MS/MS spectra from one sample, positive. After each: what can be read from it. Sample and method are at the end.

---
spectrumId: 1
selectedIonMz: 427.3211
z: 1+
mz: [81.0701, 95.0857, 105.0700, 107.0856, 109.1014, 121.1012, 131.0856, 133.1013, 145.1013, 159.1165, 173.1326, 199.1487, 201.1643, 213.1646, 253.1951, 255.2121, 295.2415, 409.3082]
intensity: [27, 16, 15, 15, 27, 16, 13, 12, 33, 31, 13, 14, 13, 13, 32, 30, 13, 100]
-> Composition C28H43O3+; not identified further. Likely class: Steroids and steroid derivatives. RT = 5.9 min.
Fragment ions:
  409.3082 C28H41O2+
  295.2415 C22H31+
  253.1951 C19H25+
  213.1646 C16H21+
  201.1643 C15H21+
  199.1487 C15H19+
  173.1326 C13H17+
  159.1165 C12H15+
  145.1013 C11H13+
  133.1013 C10H13+
  131.0856 C10H11+
  121.1012 C9H13+
  109.1014 C8H13+
  107.0856 C8H11+
  105.0700 C8H9+
  95.0857 C7H11+
  81.0701 C6H9+

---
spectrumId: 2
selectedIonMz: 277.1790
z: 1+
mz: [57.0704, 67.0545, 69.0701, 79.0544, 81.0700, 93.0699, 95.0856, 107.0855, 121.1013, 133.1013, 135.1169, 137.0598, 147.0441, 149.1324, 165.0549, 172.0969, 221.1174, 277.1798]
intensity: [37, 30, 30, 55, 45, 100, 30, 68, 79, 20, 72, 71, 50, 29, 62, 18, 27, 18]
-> Composition C17H25O3+; not identified further. RT = 5.9 min.
Fragment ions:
  277.1798 precursor
  221.1174 C13H17O3+
  165.0549 C9H9O3+
  149.1324 C11H17+
  147.0441 C9H7O2+
  137.0598 C8H9O2+
  135.1169 C10H15+
  133.1013 C10H13+
  121.1013 C9H13+
  107.0855 C8H11+
  95.0856 C7H11+
  93.0699 C7H9+
  81.0700 C6H9+
  79.0544 C6H7+
  69.0701 C5H9+
  67.0545 C5H7+
  57.0704 C4H9+

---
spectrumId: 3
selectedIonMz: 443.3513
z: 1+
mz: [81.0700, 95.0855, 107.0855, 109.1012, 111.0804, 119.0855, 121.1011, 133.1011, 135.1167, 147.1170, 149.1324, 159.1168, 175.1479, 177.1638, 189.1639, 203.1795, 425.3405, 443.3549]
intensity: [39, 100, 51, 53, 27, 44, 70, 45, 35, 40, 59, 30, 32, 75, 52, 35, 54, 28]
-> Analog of Soyaspongenol C (CC1(C)C=CC2(C)CCC3(C)C(=CCC4C5(C)CCC(O)C(C)(CO)C5CCC43C)C2C1); mass difference +1.9793, +O -CH2. So [M+H]+ of C29H46O3. The link is tentative. RT = 5.8 min.
Fragment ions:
  443.3549 precursor
  425.3405 C29H45O2+
  203.1795 C15H23+
  189.1639 C14H21+
  177.1638 C13H21+
  175.1479 C13H19+
  159.1168 C12H15+
  149.1324 C11H17+
  147.1170 C11H15+
  135.1167 C10H15+
  133.1011 C10H13+
  121.1011 C9H13+
  119.0855 C9H11+
  111.0804 C7H11O+
  109.1012 C8H13+
  107.0855 C8H11+
  95.0855 C7H11+
  81.0700 C6H9+

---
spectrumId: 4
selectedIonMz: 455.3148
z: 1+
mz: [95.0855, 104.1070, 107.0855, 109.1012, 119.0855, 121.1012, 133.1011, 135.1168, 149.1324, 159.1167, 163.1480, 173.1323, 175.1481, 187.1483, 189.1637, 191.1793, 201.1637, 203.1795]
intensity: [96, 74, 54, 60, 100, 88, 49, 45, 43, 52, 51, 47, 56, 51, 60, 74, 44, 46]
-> Composition C29H43O4+; not identified further. RT = 5.8 min.
Fragment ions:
  203.1795 C15H23+
  201.1637 C15H21+
  191.1793 C14H23+
  189.1637 C14H21+
  187.1483 C14H19+
  175.1481 C13H19+
  173.1323 C13H17+
  163.1480 C12H19+
  159.1167 C12H15+
  149.1324 C11H17+
  135.1168 C10H15+
  133.1011 C10H13+
  121.1012 C9H13+
  119.0855 C9H11+
  109.1012 C8H13+
  107.0855 C8H11+
  95.0855 C7H11+

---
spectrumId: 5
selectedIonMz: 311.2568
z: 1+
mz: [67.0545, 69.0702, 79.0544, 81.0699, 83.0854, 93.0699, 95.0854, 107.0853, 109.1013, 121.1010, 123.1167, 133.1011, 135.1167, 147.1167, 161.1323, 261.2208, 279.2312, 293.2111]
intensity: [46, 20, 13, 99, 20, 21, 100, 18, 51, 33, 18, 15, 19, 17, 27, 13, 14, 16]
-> Composition C19H35O3+; not identified further. Likely class: Fatty Acyls. RT = 5.6 min.
Fragment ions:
  279.2312 C18H31O2+
  261.2208 C18H29O+
  161.1323 C12H17+
  147.1167 C11H15+
  135.1167 C10H15+
  133.1011 C10H13+
  123.1167 C9H15+
  121.1010 C9H13+
  109.1013 C8H13+
  107.0853 C8H11+
  95.0854 C7H11+
  93.0699 C7H9+
  83.0854 C6H11+
  81.0699 C6H9+
  79.0544 C6H7+
  69.0702 C5H9+
  67.0545 C5H7+

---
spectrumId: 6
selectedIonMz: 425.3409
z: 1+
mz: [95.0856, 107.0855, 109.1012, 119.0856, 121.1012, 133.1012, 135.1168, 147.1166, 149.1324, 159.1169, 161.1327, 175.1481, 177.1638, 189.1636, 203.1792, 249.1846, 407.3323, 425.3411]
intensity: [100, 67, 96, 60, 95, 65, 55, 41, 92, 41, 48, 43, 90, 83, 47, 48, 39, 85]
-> Composition C29H45O2+; not identified further. RT = 5.8 min.
Fragment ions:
  425.3411 precursor
  407.3323 C29H43O+
  249.1846 C16H25O2+
  203.1792 C15H23+
  189.1636 C14H21+
  177.1638 C13H21+
  175.1481 C13H19+
  161.1327 C12H17+
  159.1169 C12H15+
  149.1324 C11H17+
  147.1166 C11H15+
  135.1168 C10H15+
  133.1012 C10H13+
  121.1012 C9H13+
  119.0856 C9H11+
  109.1012 C8H13+
  107.0855 C8H11+
  95.0856 C7H11+

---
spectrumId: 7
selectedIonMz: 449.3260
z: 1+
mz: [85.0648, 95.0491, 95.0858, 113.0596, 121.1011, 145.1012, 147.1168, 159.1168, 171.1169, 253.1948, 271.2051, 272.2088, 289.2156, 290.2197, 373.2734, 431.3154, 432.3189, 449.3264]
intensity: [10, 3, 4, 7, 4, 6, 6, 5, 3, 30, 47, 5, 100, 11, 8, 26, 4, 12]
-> Composition C27H45O5+; not identified further. Likely class: Steroids and steroid derivatives. RT = 5.7 min.
Fragment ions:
  449.3264 precursor
  431.3154 C27H43O4+
  373.2734 C24H37O3+
  289.2156 C19H29O2+
  271.2051 C19H27O+
  159.1168 C12H15+
  147.1168 C11H15+
  145.1012 C11H13+
  113.0596 C6H9O2+
  85.0648 C5H9O+

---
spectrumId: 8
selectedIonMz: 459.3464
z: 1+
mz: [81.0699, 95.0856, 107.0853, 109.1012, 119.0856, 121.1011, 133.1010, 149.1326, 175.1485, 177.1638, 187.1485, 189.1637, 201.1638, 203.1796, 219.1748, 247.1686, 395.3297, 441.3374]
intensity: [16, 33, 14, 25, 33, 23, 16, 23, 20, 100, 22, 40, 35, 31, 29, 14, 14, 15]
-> Ion C29H47O4+, likely [M+H]+ of C29H46O4; structure open. Likely class: Prenol lipids. RT = 5.8 min.
Fragment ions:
  441.3374 C29H45O3+
  395.3297 C28H43O+
  247.1686 C16H23O2+
  219.1748 C15H23O+
  203.1796 C15H23+
  201.1638 C15H21+
  189.1637 C14H21+
  187.1485 C14H19+
  177.1638 C13H21+
  175.1485 C13H19+
  149.1326 C11H17+
  133.1010 C10H13+
  121.1011 C9H13+
  119.0856 C9H11+
  109.1012 C8H13+
  107.0853 C8H11+
  95.0856 C7H11+
  81.0699 C6H9+

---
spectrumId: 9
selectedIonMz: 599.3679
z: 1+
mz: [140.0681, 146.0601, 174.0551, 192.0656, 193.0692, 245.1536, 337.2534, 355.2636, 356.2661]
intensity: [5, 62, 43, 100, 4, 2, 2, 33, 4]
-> Ion C34H51N2O7+, likely [M+NH4]+ of C34H47NO7; structure open. Likely class: Steroids and steroid derivatives. RT = 5.9 min.
Structure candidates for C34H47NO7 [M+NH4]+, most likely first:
  CC(CCC(=O)O)C1CCC2C3C(O)CC4CC(OC(=O)CC5C(=O)Nc6ccccc65)CCC4(C)C3CC(O)C12C (in silico): 0.15
  something else: 0.85
Fragment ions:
  355.2636 C24H35O2+
  192.0656 C10H10NO3+
  174.0551 C10H8NO2+
  146.0601 C9H8NO+

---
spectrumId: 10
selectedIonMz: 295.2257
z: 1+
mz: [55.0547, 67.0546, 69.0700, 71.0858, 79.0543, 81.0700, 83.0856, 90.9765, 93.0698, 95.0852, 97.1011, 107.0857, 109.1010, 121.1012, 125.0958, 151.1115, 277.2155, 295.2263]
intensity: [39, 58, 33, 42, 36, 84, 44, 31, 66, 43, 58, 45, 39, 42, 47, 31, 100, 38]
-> Composition C18H31O3+; not identified further. RT = 5.6 min.
Fragment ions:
  295.2263 precursor
  277.2155 C18H29O2+
  151.1115 C10H15O+
  125.0958 C8H13O+
  121.1012 C9H13+
  109.1010 C8H13+
  107.0857 C8H11+
  97.1011 C7H13+
  95.0852 C7H11+
  93.0698 C7H9+
  83.0856 C6H11+
  81.0700 C6H9+
  79.0543 C6H7+
  71.0858 C5H11+
  69.0700 C5H9+
  67.0546 C5H7+
  55.0547 C4H7+

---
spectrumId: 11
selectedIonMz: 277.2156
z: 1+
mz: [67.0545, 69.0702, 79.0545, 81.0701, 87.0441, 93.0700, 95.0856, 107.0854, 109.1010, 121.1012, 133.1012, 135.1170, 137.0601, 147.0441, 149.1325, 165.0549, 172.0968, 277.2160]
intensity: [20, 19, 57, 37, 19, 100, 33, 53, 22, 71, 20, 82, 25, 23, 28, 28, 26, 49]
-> Composition C18H29O2+; not identified further. Likely class: Fatty Acyls. RT = 5.9 min.
Fragment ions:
  277.2160 precursor
  149.1325 C11H17+
  137.0601 C8H9O2+
  135.1170 C10H15+
  133.1012 C10H13+
  121.1012 C9H13+
  109.1010 C8H13+
  107.0854 C8H11+
  95.0856 C7H11+
  93.0700 C7H9+
  87.0441 C4H7O2+
  81.0701 C6H9+
  79.0545 C6H7+
  69.0702 C5H9+
  67.0545 C5H7+

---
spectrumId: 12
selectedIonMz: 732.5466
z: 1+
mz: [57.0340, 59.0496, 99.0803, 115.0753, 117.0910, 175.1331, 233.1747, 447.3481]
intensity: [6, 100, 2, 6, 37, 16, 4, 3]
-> PPG (12), CC(O)COC(C)COC(C)COC(C)COC(C)COC(C)COC(C)COC(C)COC(C)COC(C)COC(C)COC(C)CO; C36H74O13, [M+NH4]+. No standard was run. Likely class: Organooxygen compounds. RT = 5.8 min.
Structure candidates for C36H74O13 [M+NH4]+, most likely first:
  PPG (12), CC(O)COC(C)COC(C)COC(C)COC(C)COC(C)COC(C)COC(C)COC(C)COC(C)COC(C)COC(C)CO: 0.95
  something else: 0.05
Fragment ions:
  233.1747 C12H25O4+
  175.1331 C9H19O3+
  117.0910 C6H13O2+
  115.0753 C6H11O2+
  59.0496 C3H7O+
  57.0340 C3H5O+

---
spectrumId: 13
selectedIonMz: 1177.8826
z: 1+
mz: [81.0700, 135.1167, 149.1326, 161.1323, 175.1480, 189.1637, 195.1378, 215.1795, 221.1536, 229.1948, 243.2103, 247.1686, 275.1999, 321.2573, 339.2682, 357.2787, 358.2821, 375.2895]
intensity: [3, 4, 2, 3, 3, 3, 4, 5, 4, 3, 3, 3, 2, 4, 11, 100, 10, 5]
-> No confident match or formula. RT = 5.7 min

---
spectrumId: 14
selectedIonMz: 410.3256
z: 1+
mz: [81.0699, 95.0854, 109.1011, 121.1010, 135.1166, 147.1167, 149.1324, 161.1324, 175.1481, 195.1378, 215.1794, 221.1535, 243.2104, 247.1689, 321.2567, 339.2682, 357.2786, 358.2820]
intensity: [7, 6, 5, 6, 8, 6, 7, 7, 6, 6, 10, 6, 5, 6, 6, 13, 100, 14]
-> ChenoDeoxyCholic acid, CC(CCC(=O)O)C1CCC2C3C(O)CC4CC(O)CCC4(C)C3CCC12C or a close isomer (C24H40O4, [M+NH4]+). Likely class: Steroids and steroid derivatives. RT = 5.7 min.
Structure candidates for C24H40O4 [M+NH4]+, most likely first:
  Deoxycholic acid, CC(CCC(=O)O)C1CCC2C3CCC4CC(O)CCC4(C)C3CC(O)C12C: 0.30
  ChenoDeoxyCholic acid, CC(CCC(=O)O)C1CCC2C3C(O)CC4CC(O)CCC4(C)C3CCC12C: 0.11
  Hyodeoxycholic acid, CC(CCC(=O)O)C1CCC2C3CC(O)C4CC(O)CCC4(C)C3CCC12C: 0.09
  11beta,12beta-Dihydroxy-5beta-cholan-24-oic Acid, CC(CCC(=O)O)C1CCC2C3CCC4CCCCC4(C)C3C(O)C(O)C12C: 0.05
  CC(CCC(=O)O)C1CCC2C3CCC4CC(O)CCC4(C)C3C(O)CC12C: 0.05
  something else: 0.40
Fragment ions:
  357.2786 C24H37O2+
  339.2682 C24H35O+
  321.2567 C24H33+
  221.1535 C14H21O2+
  215.1794 C16H23+
  195.1378 C12H19O2+
  175.1481 C13H19+
  161.1324 C12H17+
  149.1324 C11H17+
  147.1167 C11H15+
  135.1166 C10H15+
  121.1010 C9H13+
  109.1011 C8H13+
  95.0854 C7H11+
  81.0699 C6H9+

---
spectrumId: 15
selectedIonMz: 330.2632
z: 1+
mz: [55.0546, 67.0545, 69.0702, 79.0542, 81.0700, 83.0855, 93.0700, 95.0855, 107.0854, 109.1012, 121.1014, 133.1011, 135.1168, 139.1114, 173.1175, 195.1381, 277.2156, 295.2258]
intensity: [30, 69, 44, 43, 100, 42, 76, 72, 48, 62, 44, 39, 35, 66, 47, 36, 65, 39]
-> Ion C18H36NO4+, likely [M+NH4]+ of C18H32O4; structure open. RT = 5.6 min.
Fragment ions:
  295.2258 C18H31O3+
  277.2156 C18H29O2+
  173.1175 C9H17O3+
  139.1114 C9H15O+
  135.1168 C10H15+
  133.1011 C10H13+
  121.1014 C9H13+
  109.1012 C8H13+
  107.0854 C8H11+
  95.0855 C7H11+
  93.0700 C7H9+
  83.0855 C6H11+
  81.0700 C6H9+
  79.0542 C6H7+
  69.0702 C5H9+
  67.0545 C5H7+
  55.0546 C4H7+

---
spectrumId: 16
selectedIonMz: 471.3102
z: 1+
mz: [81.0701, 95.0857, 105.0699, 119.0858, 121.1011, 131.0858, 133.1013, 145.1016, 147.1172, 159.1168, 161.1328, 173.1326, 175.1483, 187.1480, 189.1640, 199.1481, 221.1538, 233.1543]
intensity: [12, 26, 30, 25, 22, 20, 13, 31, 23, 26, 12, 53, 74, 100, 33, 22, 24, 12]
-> Composition C29H43O5+; not identified further. RT = 5.9 min.
Fragment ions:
  233.1543 C15H21O2+
  221.1538 C14H21O2+
  199.1481 C15H19+
  189.1640 C14H21+
  187.1480 C14H19+
  175.1483 C13H19+
  173.1326 C13H17+
  161.1328 C12H17+
  159.1168 C12H15+
  147.1172 C11H15+
  145.1016 C11H13+
  133.1013 C10H13+
  131.0858 C10H11+
  121.1011 C9H13+
  119.0858 C9H11+
  105.0699 C8H9+
  95.0857 C7H11+
  81.0701 C6H9+

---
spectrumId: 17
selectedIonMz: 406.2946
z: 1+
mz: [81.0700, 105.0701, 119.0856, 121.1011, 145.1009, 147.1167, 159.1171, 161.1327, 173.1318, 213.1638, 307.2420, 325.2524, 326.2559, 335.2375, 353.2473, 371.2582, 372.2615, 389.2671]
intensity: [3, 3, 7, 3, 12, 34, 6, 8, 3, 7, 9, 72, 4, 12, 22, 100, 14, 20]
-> Composition C24H40NO4+; not identified further. Likely class: Steroids and steroid derivatives. RT = 5.5 min.
Fragment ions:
  389.2671 C24H37O4+
  371.2582 C24H35O3+
  353.2473 C24H33O2+
  335.2375 C24H31O+
  325.2524 C23H33O+
  307.2420 C23H31+
  213.1638 C16H21+
  161.1327 C12H17+
  159.1171 C12H15+
  147.1167 C11H15+
  145.1009 C11H13+
  119.0856 C9H11+

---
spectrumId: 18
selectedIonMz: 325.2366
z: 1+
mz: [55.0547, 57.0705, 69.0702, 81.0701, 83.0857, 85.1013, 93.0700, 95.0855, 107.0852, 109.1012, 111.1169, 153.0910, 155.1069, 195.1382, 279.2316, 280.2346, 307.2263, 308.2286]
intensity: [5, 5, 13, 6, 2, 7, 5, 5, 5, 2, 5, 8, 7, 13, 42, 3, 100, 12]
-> Ion C19H33O4+, likely [M+H]+ of C19H32O4; structure open. RT = 5.9 min.
Fragment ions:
  307.2263 C19H31O3+
  279.2316 C18H31O2+
  195.1382 C12H19O2+
  155.1069 C9H15O2+
  153.0910 C9H13O2+
  111.1169 C8H15+
  107.0852 C8H11+
  95.0855 C7H11+
  93.0700 C7H9+
  85.1013 C6H13+
  81.0701 C6H9+
  69.0702 C5H9+
  57.0705 C4H9+
  55.0547 C4H7+

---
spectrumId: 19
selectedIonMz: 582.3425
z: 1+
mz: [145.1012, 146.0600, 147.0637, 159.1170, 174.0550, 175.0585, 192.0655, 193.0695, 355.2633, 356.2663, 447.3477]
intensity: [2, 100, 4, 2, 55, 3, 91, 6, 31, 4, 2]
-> Ion C34H48NO7+, likely [M+H]+ of C34H47NO7; structure open. Likely class: Steroids and steroid derivatives. RT = 5.9 min.
Structure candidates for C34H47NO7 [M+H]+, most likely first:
  CC(CCC(=O)O)C1CCC2C3C(O)CC4CC(OC(=O)CC5C(=O)Nc6ccccc65)CCC4(C)C3CC(O)C12C (in silico): 0.17
  something else: 0.83
Fragment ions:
  355.2633 C24H35O2+
  192.0655 C10H10NO3+
  174.0550 C10H8NO2+
  146.0600 C9H8NO+

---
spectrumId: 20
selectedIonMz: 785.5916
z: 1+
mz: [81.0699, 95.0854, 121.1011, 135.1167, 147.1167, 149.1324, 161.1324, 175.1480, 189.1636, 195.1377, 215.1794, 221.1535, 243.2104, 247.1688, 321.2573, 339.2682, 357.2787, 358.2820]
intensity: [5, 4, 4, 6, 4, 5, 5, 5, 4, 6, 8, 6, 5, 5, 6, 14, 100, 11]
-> Composition C48H81O8+; not identified further. Likely class: Steroids and steroid derivatives. RT = 5.7 min.
Structure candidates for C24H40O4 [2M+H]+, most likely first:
  Deoxycholic acid, CC(CCC(=O)O)C1CCC2C3CCC4CC(O)CCC4(C)C3CC(O)C12C: 0.30
  ChenoDeoxyCholic acid, CC(CCC(=O)O)C1CCC2C3C(O)CC4CC(O)CCC4(C)C3CCC12C: 0.13
  Hyodeoxycholic acid, CC(CCC(=O)O)C1CCC2C3CC(O)C4CC(O)CCC4(C)C3CCC12C: 0.05
  CC(CCC(=O)O)C1CCC2C3CCC4CC(O)CCC4(C)C3C(O)CC12C: 0.04
  1beta,3alpha-Dihydroxy-5beta-cholan-24-oic Acid, CC(CCC(=O)O)C1CCC2C3CCC4CC(O)CC(O)C4(C)C3CCC12C: 0.03
  something else: 0.45
Fragment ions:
  357.2787 C24H37O2+
  339.2682 C24H35O+
  321.2573 C24H33+
  247.1688 C16H23O2+
  243.2104 C18H27+
  221.1535 C14H21O2+
  215.1794 C16H23+
  195.1377 C12H19O2+
  189.1636 C14H21+
  175.1480 C13H19+
  161.1324 C12H17+
  149.1324 C11H17+
  147.1167 C11H15+
  135.1167 C10H15+
  121.1011 C9H13+
  95.0854 C7H11+
  81.0699 C6H9+

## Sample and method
Organism: Mus musculus
Mass spectrometer: Q Exactive
Preparation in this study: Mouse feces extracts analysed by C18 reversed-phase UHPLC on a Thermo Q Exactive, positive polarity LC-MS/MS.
Medium: normal chow diet
Material: feces
Genotype: Fpr1 knockout
Data set: SEED - Fpr1
Accession: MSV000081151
